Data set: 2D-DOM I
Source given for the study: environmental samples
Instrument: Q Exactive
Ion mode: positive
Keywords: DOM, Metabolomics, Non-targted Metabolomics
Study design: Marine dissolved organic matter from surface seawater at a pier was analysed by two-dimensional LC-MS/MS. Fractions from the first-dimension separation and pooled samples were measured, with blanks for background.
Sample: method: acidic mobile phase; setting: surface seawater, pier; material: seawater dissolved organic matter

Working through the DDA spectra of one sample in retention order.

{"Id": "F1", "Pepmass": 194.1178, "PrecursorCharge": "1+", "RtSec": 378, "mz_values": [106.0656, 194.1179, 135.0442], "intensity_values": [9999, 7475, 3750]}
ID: Likely formula C11H15NO2 ([M+H]+, ion C11H16NO2+).
Peak assignments: 106.0656 = C7H8N+ (C4H8O2 lost) | 135.0442 = C8H7O2+ (C3H9N lost) | 194.1179 = precursor
Structure candidates for C11H15NO2 [M+H]+, most likely first: ethyl 3-(4-aminophenyl)propanoate, CCOC(=O)CCc1ccc(N)cc1 0.06 | ethyl 3-anilinopropanoate, CCOC(=O)CCNc1ccccc1 0.04 | something else 0.90

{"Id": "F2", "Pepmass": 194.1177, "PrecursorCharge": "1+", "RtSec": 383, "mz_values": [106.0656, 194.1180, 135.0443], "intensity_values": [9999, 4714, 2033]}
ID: Likely formula C11H15NO2 ([M+H]+, ion C11H16NO2+).
Peak assignments: 106.0656 = C7H8N+ (C4H8O2 lost) | 135.0443 = C8H7O2+ (C3H9N lost) | 194.1180 = precursor
Structure candidates for C11H15NO2 [M+H]+, most likely first: ethyl 3-anilinopropanoate, CCOC(=O)CCNc1ccccc1 0.10 | ethyl 3-(4-aminophenyl)propanoate, CCOC(=O)CCc1ccc(N)cc1 0.03 | something else 0.87

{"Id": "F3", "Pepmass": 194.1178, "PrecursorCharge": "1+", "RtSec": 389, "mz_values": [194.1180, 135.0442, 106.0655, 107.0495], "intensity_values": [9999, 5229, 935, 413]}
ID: Ion formula C11H16NO2+; adduct and structure open.
Peak assignments: 106.0655 = C7H8N+ (C4H8O2 lost) | 107.0495 = C7H7O+ (C4H9NO lost) | 135.0442 = C8H7O2+ (C3H9N lost) | 194.1180 = precursor
Structure candidates for C11H16NO2 [M]+, most likely first: (4-carboxyphenyl)methyl-trimethylazanium, C[N+](C)(C)Cc1ccc(C(=O)O)cc1 0.15 | C[N+](C)(C)CC(=O)c1ccc(O)cc1 (in silico) 0.07 | something else 0.78

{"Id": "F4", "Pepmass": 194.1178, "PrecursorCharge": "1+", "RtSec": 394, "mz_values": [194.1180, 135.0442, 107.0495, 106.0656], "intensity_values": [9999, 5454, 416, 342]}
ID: Ion formula C11H16NO2+; adduct and structure open.
Peak assignments: 106.0656 = C7H8N+ (C4H8O2 lost) | 107.0495 = C7H7O+ (C4H9NO lost) | 135.0442 = C8H7O2+ (C3H9N lost) | 194.1180 = precursor

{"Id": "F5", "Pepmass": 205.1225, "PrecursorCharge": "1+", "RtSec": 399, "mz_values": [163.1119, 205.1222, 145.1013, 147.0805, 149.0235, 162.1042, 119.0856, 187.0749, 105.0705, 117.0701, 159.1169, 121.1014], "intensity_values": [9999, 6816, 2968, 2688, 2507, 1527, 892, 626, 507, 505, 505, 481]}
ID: Ion formula C13H17O2+; adduct and structure open.
Peak assignments: 105.0705 = C8H9+ (C5H8O2 lost) | 117.0701 = C9H9+ (C4H8O2 lost) | 119.0856 = C9H11+ (C4H6O2 lost) | 121.1014 = C9H13+ (C4H4O2 lost) | 145.1013 = C11H13+ (C2H4O2 lost) | 147.0805 = C10H11O+ (C3H6O lost) | 159.1169 = C12H15+ (CH2O2 lost) | 162.1042 = C11H14O+• | 163.1119 = C11H15O+ (C2H2O lost) | 205.1222 = precursor
